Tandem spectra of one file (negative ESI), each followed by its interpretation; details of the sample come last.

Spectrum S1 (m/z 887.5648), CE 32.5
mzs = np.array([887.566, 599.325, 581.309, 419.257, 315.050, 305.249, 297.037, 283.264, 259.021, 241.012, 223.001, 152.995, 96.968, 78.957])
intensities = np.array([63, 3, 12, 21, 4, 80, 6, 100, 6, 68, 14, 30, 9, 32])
annotation = ["C47H84O13P- precursor", "", "C27H50O11P-", "C21H40O6P-", "", "C20H33O2-", "C9H14O9P-", "C18H35O2-", "C6H12O9P-", "C6H10O8P-", "C6H8O7P-", "C3H6O5P-", "", ""]
Level 3: PI 18:0_20:3 | C47H85O13P | [M-H]-. Retention time: 185 s.

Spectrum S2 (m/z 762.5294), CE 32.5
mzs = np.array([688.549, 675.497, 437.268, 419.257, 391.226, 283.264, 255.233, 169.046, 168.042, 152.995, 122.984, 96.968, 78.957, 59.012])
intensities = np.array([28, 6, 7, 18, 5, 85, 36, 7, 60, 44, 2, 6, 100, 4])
annotation = ["", "C37H72O8P- (C3H5NO2 lost)", "C21H42O7P-", "C21H40O6P-", "C19H36O6P-", "C18H35O2-", "C16H31O2-", "", "C4H11NO4P-", "C3H6O5P-", "", "", "", ""]
Level 3: PS 16:0_18:0 | C40H78NO10P | [M-H]-. Branching and the place of the chain on the backbone are not determined. Retention time: 186 s.

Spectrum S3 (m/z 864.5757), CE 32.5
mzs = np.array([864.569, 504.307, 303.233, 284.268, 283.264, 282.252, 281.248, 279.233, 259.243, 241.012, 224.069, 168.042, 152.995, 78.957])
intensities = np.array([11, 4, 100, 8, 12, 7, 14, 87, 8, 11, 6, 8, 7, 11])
annotation = ["C48H83NO10P- precursor", "", "C20H31O2-", "", "C18H35O2-", "", "C18H33O2-", "C18H31O2-", "C19H31-", "C6H10O8P-", "C7H15NO5P-", "", "C3H6O5P-", ""]
phosphatidylcholine; PC 18:2_20:4; C46H80NO8P; [M+CH3COO]-. Retention time: 186 s.

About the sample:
Organism: Homo sapiens
Mass spectrometer: Thermo Q Exactive Orbitrap
Study design: Untargeted lipidomics of whole blood from patients with maple syrup urine disease (MSUD), MSUD patients after liver transplantation, and healthy controls. The study asks how blood lipid profiles differ between these groups.
Sample: clinical group: healthy control; material: whole blood; extract: methanol; method: reversed-phase C18, negative mode; chromatography: Reversed phase; Phenomenex Kinetex C18 (30 x 2.1mm,1.7um)
Project: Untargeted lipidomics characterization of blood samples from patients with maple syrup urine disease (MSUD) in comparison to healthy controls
